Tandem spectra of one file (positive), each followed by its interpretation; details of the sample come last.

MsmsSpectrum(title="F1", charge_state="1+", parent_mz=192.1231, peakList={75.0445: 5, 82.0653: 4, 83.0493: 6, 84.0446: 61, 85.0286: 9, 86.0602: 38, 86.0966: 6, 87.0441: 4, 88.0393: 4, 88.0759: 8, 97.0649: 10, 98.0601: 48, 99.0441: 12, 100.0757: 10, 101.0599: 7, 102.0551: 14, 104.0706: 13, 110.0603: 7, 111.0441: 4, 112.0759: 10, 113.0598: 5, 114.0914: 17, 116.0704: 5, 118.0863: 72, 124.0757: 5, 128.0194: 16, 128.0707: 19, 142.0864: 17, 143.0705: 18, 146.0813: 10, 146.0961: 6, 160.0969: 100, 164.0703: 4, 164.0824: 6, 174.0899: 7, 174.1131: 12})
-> Composition C8H18NO4+; not identified further. It comes off at 0.9 min.
Peaks: 75.0445 = C3H7O2+ | 83.0493 = C5H7O+ | 84.0446 = C4H6NO+ | 85.0286 = C4H5O2+ | 86.0602 = C4H8NO+ | 86.0966 = C5H12N+ | 88.0759 = C4H10NO+ | 97.0649 = C6H9O+ | 98.0601 = C5H8NO+ | 99.0441 = C5H7O2+ | 100.0757 = C5H10NO+ | 101.0599 = C5H9O2+ | 102.0551 = C4H8NO2+ | 104.0706 = C4H10NO2+ | 110.0603 = C6H8NO+ | 112.0759 = C6H10NO+ | 113.0598 = C6H9O2+ | 114.0914 = C6H12NO+ | 116.0704 = C5H10NO2+ | 118.0863 = C5H12NO2+ | 124.0757 = C7H10NO+ | 128.0707 = C6H10NO2+ | 142.0864 = C7H12NO2+ | 143.0705 = C7H11O3+ | 146.0813 = C6H12NO3+ | 160.0969 = C7H14NO3+ | 174.1131 = C8H16NO3+

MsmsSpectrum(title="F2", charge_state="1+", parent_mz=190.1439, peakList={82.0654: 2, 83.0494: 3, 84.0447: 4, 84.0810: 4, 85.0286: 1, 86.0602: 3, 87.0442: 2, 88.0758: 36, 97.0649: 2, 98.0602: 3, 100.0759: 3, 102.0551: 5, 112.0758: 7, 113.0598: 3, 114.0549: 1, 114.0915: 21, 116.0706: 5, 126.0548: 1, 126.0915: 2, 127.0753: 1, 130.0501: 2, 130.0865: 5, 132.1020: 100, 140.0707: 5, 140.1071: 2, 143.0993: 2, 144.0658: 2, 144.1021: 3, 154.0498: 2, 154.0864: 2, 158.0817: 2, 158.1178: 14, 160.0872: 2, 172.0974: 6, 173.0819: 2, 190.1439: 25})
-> Composition C9H20NO3+; not identified further. It comes off at 0.9 min.
Peaks: 84.0810 = C5H10N+ | 88.0758 = C4H10NO+ | 102.0551 = C4H8NO2+ | 112.0758 = C6H10NO+ | 114.0915 = C6H12NO+ | 116.0706 = C5H10NO2+ | 130.0865 = C6H12NO2+ | 132.1020 = C6H14NO2+ | 158.1178 = C8H16NO2+ | 190.1439 = precursor

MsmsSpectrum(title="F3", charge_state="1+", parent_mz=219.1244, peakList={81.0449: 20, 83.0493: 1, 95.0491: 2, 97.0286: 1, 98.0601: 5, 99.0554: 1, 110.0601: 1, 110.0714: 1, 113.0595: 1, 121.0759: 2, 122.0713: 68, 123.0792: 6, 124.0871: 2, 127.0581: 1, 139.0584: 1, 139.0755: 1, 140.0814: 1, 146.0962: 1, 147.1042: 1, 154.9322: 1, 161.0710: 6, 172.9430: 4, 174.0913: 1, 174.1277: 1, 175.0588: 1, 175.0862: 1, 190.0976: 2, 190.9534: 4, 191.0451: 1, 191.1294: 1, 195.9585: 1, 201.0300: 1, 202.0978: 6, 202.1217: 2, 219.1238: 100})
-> Composition C11H15N4O+; not identified further. Class: Diazines. It comes off at 1.1 min.
Peaks: 81.0449 = C4H5N2+ | 98.0601 = C5H8NO+ | 122.0713 = C6H8N3+ | 161.0710 = C9H9N2O+ | 202.0978 = C11H12N3O+ | 219.1238 = precursor

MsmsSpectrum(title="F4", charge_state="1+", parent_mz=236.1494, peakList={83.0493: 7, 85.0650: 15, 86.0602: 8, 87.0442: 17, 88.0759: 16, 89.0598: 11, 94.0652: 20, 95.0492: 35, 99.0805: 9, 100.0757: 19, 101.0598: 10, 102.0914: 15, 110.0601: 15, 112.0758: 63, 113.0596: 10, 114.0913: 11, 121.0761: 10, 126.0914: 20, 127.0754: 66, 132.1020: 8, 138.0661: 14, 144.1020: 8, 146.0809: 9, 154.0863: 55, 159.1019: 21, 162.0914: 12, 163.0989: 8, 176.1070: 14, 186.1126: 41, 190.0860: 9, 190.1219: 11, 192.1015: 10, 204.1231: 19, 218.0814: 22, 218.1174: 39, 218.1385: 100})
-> Composition C10H22NO5+; not identified further. It comes off at 1.3 min.
Peaks: 83.0493 = C5H7O+ | 85.0650 = C5H9O+ | 86.0602 = C4H8NO+ | 87.0442 = C4H7O2+ | 88.0759 = C4H10NO+ | 89.0598 = C4H9O2+ | 94.0652 = C6H8N+ | 95.0492 = C6H7O+ | 99.0805 = C6H11O+ | 100.0757 = C5H10NO+ | 101.0598 = C5H9O2+ | 102.0914 = C5H12NO+ | 110.0601 = C6H8NO+ | 112.0758 = C6H10NO+ | 113.0596 = C6H9O2+ | 114.0913 = C6H12NO+ | 126.0914 = C7H12NO+ | 127.0754 = C7H11O2+ | 132.1020 = C6H14NO2+ | 144.1020 = C7H14NO2+ | 146.0809 = C6H12NO3+ | 154.0863 = C8H12NO2+ | 159.1019 = C8H15O3+ | 186.1126 = C9H16NO3+ | 204.1231 = C9H18NO4+ | 218.1385 = C10H20NO4+

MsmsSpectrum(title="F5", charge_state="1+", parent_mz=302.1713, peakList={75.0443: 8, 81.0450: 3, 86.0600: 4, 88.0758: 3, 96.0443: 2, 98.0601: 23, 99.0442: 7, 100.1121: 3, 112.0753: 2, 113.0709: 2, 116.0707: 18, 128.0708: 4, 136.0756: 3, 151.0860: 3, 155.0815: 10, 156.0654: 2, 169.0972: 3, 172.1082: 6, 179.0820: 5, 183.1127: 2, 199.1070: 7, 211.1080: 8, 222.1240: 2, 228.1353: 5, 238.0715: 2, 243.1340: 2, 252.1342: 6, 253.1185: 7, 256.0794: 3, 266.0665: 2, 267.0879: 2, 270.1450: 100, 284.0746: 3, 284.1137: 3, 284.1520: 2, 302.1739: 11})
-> Ion C13H24N3O5+, likely [M+H]+ of C13H23N3O5; structure open. It comes off at 1.4 min.
Peaks: 75.0443 = C3H7O2+ | 98.0601 = C5H8NO+ | 99.0442 = C5H7O2+ | 116.0707 = C5H10NO2+ | 155.0815 = C7H11N2O2+ | 172.1082 = C7H14N3O2+ | 199.1070 = C9H15N2O3+ | 211.1080 = C10H15N2O3+ | 228.1353 = C10H18N3O3+ | 252.1342 = C12H18N3O3+ | 253.1185 = C12H17N2O4+ | 270.1450 = C12H20N3O4+ | 302.1739 = precursor

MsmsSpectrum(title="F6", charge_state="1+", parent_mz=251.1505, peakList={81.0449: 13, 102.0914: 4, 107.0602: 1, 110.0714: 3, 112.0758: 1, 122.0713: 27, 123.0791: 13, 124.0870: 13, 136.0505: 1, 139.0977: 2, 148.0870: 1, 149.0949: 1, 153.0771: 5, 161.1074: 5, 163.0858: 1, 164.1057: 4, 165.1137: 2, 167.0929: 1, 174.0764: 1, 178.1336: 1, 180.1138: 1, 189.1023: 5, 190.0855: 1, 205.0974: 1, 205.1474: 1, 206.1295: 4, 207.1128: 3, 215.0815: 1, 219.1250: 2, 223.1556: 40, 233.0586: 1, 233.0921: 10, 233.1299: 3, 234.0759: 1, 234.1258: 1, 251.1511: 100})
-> Composition C12H19N4O2+; not identified further. It comes off at 1.5 min.
Peaks: 81.0449 = C4H5N2+ | 102.0914 = C5H12NO+ | 110.0714 = C5H8N3+ | 122.0713 = C6H8N3+ | 123.0791 = C6H9N3+• | 124.0870 = C6H10N3+ | 139.0977 = C6H11N4+ | 153.0771 = C6H9N4O+ | 161.1074 = C10H13N2+ | 164.1057 = C8H12N4+• | 189.1023 = C11H13N2O+ | 206.1295 = C11H16N3O+ | 207.1128 = C11H15N2O2+ | 219.1250 = C11H15N4O+ | 223.1556 = C11H19N4O+ | 251.1511 = precursor

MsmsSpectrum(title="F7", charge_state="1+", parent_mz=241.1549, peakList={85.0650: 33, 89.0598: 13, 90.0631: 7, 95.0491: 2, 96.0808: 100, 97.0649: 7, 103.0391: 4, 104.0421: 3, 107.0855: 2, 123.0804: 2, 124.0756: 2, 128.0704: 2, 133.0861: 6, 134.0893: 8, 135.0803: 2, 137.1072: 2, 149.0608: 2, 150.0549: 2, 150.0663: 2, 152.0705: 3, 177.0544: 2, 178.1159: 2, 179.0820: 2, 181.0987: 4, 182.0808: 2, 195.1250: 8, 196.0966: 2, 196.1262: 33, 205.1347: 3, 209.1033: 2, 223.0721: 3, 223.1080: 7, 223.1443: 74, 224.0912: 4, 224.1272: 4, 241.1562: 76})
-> Composition C12H21N2O3+; not identified further. It comes off at 1.7 min.
Peaks: 85.0650 = C5H9O+ | 96.0808 = C6H10N+ | 97.0649 = C6H9O+ | 223.1443 = C12H19N2O2+ | 241.1562 = precursor

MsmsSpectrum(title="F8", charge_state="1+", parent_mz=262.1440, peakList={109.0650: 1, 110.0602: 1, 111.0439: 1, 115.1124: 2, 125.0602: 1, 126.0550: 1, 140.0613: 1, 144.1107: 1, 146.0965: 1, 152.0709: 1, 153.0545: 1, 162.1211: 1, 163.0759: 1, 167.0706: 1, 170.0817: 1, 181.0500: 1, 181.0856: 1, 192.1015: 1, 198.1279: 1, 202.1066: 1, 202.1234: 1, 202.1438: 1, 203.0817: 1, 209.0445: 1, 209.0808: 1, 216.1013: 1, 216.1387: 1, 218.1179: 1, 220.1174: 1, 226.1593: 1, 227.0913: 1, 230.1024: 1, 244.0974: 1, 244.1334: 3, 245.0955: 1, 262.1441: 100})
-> Composition C15H20NO3+; not identified further. It comes off at 1.9 min.
Peaks: 109.0650 = C7H9O+ | 110.0602 = C6H8NO+ | 111.0439 = C6H7O2+ | 115.1124 = C7H15O+ | 125.0602 = C7H9O2+ | 126.0550 = C6H8NO2+ | 140.0613 = C11H8+• | 146.0965 = C10H12N+ | 152.0709 = C8H10NO2+ | 153.0545 = C8H9O3+ | 163.0759 = C10H11O2+ | 167.0706 = C9H11O3+ | 170.0817 = C8H12NO3+ | 181.0856 = C10H13O3+ | 192.1015 = C11H14NO2+ | 198.1279 = C14H16N+ | 202.1234 = C13H16NO+ | 216.1013 = C13H14NO2+ | 216.1387 = C14H18NO+ | 218.1179 = C13H16NO2+ | 244.1334 = C15H18NO2+ | 262.1441 = precursor

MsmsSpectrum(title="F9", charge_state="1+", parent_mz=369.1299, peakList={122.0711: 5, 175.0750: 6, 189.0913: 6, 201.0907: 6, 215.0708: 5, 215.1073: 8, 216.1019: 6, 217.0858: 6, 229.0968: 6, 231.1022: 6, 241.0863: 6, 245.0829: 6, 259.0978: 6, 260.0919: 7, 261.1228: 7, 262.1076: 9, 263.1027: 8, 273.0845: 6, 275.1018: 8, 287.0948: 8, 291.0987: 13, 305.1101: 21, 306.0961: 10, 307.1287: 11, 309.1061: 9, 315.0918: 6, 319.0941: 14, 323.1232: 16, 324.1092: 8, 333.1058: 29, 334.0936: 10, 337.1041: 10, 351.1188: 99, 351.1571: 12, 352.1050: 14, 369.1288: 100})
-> Composition C16H21N2O8+; not identified further. It comes off at 1.9 min.
Peaks: 175.0750 = C11H11O2+ | 189.0913 = C12H13O2+ | 201.0907 = C13H13O2+ | 215.0708 = C13H11O3+ | 215.1073 = C14H15O2+ | 216.1019 = C13H14NO2+ | 217.0858 = C13H13O3+ | 229.0968 = C13H13N2O2+ | 231.1022 = C14H15O3+ | 241.0863 = C15H13O3+ | 260.0919 = C14H14NO4+ | 261.1228 = C14H17N2O3+ | 262.1076 = C14H16NO4+ | 263.1027 = C13H15N2O4+ | 275.1018 = C14H15N2O4+ | 291.0987 = C14H15N2O5+ | 305.1101 = C12H19NO8+• | 307.1287 = C15H19N2O5+ | 323.1232 = C15H19N2O6+ | 334.0936 = C16H16NO7+ | 337.1041 = C15H17N2O7+ | 351.1188 = C16H19N2O7+ | 369.1288 = precursor

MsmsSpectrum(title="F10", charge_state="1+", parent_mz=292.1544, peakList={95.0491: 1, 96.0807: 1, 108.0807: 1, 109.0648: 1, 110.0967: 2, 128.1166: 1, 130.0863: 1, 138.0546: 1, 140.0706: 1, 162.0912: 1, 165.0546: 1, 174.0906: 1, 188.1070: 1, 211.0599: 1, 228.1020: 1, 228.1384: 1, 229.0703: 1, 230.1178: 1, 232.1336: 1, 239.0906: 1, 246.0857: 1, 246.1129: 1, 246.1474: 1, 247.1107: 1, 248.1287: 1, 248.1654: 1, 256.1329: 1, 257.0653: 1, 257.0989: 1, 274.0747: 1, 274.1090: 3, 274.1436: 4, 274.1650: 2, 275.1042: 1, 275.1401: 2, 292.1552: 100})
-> Composition C16H22NO4+; not identified further. It comes off at 2.1 min.
Peaks: 95.0491 = C6H7O+ | 96.0807 = C6H10N+ | 108.0807 = C7H10N+ | 109.0648 = C7H9O+ | 110.0967 = C7H12N+ | 130.0863 = C6H12NO2+ | 138.0546 = C7H8NO2+ | 140.0706 = C7H10NO2+ | 162.0912 = C10H12NO+ | 165.0546 = C9H9O3+ | 174.0906 = C11H12NO+ | 188.1070 = C12H14NO+ | 228.1020 = C14H14NO2+ | 228.1384 = C15H18NO+ | 230.1178 = C14H16NO2+ | 232.1336 = C14H18NO2+ | 246.1129 = C14H16NO3+ | 248.1287 = C14H18NO3+ | 248.1654 = C15H22NO2+ | 256.1329 = C16H18NO2+ | 274.1436 = C16H20NO3+ | 292.1552 = precursor

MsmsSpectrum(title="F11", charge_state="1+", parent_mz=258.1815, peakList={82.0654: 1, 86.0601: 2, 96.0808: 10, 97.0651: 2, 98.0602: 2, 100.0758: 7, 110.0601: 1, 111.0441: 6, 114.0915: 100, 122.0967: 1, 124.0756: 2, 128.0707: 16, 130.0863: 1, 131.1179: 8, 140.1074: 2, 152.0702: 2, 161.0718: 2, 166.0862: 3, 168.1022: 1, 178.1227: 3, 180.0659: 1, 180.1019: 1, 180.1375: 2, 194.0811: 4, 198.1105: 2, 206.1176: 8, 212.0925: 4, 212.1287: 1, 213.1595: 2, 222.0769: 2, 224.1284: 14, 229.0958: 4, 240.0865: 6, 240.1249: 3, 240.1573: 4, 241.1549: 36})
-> Ion C12H24N3O3+, likely [M+H]+ of C12H23N3O3; structure open. Class: Fatty Acyls. It comes off at 2.2 min.
Peaks: 96.0808 = C6H10N+ | 100.0758 = C5H10NO+ | 111.0441 = C6H7O2+ | 114.0915 = C6H12NO+ | 128.0707 = C6H10NO2+ | 131.1179 = C6H15N2O+ | 241.1549 = C12H21N2O3+
Ranked candidates for C12H23N3O3 [M+H]+: NC(=O)CCCCCNC(=O)CCCCC(N)=O (in silico) 18% | none of these 82%

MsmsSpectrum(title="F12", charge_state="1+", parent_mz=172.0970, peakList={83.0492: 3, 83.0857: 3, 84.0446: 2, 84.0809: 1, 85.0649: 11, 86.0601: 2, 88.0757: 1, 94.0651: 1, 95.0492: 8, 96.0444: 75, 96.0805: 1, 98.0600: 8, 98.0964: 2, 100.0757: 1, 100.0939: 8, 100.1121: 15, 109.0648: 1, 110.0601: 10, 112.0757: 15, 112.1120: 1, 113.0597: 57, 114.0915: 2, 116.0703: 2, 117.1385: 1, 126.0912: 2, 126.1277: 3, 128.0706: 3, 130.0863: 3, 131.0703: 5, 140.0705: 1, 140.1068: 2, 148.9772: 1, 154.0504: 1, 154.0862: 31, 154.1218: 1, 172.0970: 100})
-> Composition C8H14NO3+; not identified further. It comes off at 2.2 min.
Peaks: 85.0649 = C5H9O+ | 95.0492 = C6H7O+ | 96.0444 = C5H6NO+ | 98.0600 = C5H8NO+ | 100.1121 = C6H14N+ | 110.0601 = C6H8NO+ | 112.0757 = C6H10NO+ | 113.0597 = C6H9O2+ | 128.0706 = C6H10NO2+ | 130.0863 = C6H12NO2+ | 131.0703 = C6H11O3+ | 154.0862 = C8H12NO2+ | 172.0970 = precursor

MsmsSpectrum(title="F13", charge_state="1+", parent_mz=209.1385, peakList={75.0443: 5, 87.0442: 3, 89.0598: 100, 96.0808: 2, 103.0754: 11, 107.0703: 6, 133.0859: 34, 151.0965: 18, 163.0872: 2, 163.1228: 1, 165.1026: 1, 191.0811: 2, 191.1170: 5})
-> Composition C9H21O5+; not identified further. Class: Organooxygen compounds. It comes off at 2.5 min.
Peaks: 75.0443 = C3H7O2+ | 89.0598 = C4H9O2+ | 103.0754 = C5H11O2+ | 107.0703 = C4H11O3+ | 133.0859 = C6H13O3+ | 151.0965 = C6H15O4+

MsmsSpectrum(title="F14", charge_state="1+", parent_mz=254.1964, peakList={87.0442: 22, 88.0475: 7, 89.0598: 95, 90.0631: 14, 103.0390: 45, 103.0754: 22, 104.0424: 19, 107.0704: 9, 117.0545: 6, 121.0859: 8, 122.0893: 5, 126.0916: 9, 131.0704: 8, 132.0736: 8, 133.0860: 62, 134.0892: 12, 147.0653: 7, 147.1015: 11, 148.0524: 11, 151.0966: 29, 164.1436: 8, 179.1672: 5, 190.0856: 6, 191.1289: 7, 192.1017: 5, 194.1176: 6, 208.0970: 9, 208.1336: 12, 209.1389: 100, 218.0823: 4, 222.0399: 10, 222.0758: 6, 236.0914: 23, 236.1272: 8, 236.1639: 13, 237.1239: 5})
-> Ion C11H28NO5+, likely [M+NH4]+ of C11H24O5; structure open. It comes off at 2.5 min.
Peaks: 87.0442 = C4H7O2+ | 89.0598 = C4H9O2+ | 103.0390 = C4H7O3+ | 103.0754 = C5H11O2+ | 107.0704 = C4H11O3+ | 117.0545 = C5H9O3+ | 121.0859 = C5H13O3+ | 131.0704 = C6H11O3+ | 133.0860 = C6H13O3+ | 151.0966 = C6H15O4+ | 164.1436 = C11H18N+ | 209.1389 = C9H21O5+

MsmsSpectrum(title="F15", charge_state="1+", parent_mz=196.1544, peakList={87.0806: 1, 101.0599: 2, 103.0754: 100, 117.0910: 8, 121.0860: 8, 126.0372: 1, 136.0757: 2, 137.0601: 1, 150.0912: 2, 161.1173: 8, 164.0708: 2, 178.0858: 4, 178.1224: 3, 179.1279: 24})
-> Ion C8H22NO4+, likely [M+NH4]+ of C8H18O4; structure open. Class: Organooxygen compounds. It comes off at 2.6 min.
Peaks: 103.0754 = C5H11O2+ | 117.0910 = C6H13O2+ | 121.0860 = C5H13O3+ | 161.1173 = C8H17O3+ | 179.1279 = C8H19O4+
Ranked candidates for C8H18O4 [M+NH4]+: 2-(2-(2-ethoxyethoxy)ethoxy)ethanol, COCCOCCOCCOC 8% | 3-[3-(2-hydroxyethoxy)propoxy]propan-1-ol, OCCCOCCCOCCO 3% | 1-[1-(2-hydroxyethoxy)propan-2-yloxy]propan-2-ol, CC(O)COC(C)COCCO (in silico) 3% | none of these 86%

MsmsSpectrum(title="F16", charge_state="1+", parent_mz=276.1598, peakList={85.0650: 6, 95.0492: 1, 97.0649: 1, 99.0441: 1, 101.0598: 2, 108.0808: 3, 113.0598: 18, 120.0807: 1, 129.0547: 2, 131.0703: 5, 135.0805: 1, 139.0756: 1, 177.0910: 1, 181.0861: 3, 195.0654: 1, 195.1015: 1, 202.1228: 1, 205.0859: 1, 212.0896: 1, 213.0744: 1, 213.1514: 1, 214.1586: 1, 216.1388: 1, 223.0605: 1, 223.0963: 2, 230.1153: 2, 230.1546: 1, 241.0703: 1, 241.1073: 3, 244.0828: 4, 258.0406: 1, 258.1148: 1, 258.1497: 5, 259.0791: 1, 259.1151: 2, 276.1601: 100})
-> Composition C16H22NO3+; not identified further. It comes off at 2.7 min.
Peaks: 85.0650 = C5H9O+ | 95.0492 = C6H7O+ | 97.0649 = C6H9O+ | 99.0441 = C5H7O2+ | 101.0598 = C5H9O2+ | 108.0808 = C7H10N+ | 113.0598 = C6H9O2+ | 120.0807 = C8H10N+ | 129.0547 = C6H9O3+ | 131.0703 = C6H11O3+ | 135.0805 = C9H11O+ | 139.0756 = C8H11O2+ | 177.0910 = C11H13O2+ | 181.0861 = C10H13O3+ | 195.1015 = C11H15O3+ | 202.1228 = C13H16NO+ | 205.0859 = C12H13O3+ | 214.1586 = C15H20N+ | 216.1388 = C14H18NO+ | 230.1546 = C15H20NO+ | 258.1497 = C16H20NO2+ | 276.1601 = precursor

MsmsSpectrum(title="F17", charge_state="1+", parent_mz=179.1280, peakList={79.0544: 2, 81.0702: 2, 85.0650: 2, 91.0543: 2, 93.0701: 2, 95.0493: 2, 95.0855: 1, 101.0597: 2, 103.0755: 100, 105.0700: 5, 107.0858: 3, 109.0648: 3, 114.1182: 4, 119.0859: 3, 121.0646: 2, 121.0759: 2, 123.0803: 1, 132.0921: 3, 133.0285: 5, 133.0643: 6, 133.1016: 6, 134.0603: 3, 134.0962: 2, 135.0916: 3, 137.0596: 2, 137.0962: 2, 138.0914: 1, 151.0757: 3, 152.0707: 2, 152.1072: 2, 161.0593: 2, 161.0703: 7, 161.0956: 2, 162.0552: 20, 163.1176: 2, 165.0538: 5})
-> Ion C8H19O4+, likely [M+H]+ of C8H18O4; structure open. It comes off at 2.8 min.
Peaks: 103.0755 = C5H11O2+
Ranked candidates for C8H18O4 [M+H]+: 2-(2-(2-ethoxyethoxy)ethoxy)ethanol, COCCOCCOCCOC 13% | 3-[3-(2-hydroxyethoxy)propoxy]propan-1-ol, OCCCOCCCOCCO 4% | none of these 83%

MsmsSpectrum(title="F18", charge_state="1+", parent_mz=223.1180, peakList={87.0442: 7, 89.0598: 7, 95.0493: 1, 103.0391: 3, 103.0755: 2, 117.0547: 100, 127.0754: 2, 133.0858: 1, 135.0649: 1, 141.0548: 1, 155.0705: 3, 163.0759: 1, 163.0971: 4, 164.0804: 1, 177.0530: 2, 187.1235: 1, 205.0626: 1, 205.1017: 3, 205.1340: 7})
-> Ion C9H19O6+, likely [M+H]+ of C9H18O6; structure open. Class: Carboxylic acids and derivatives. It comes off at 2.8 min.
Peaks: 87.0442 = C4H7O2+ | 89.0598 = C4H9O2+ | 117.0547 = C5H9O3+
Ranked candidates for C9H18O6 [M+H]+: methyl 2-[2-[2-(2-hydroxyethoxy)ethoxy]ethoxy]acetate, COC(=O)COCCOCCOCCO 22% | 2-[2-(2-hydroxyethoxy)ethoxy]ethyl 2-methoxyacetate, COCC(=O)OCCOCCOCCO 12% | none of these 66%

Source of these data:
Source given for the study: environmental samples
Instrument: Q Exactive
Sample: extract: PPL solid-phase extraction, methanol eluate; setting: dark incubation experiment; material: seawater dissolved organic matter extract
Project: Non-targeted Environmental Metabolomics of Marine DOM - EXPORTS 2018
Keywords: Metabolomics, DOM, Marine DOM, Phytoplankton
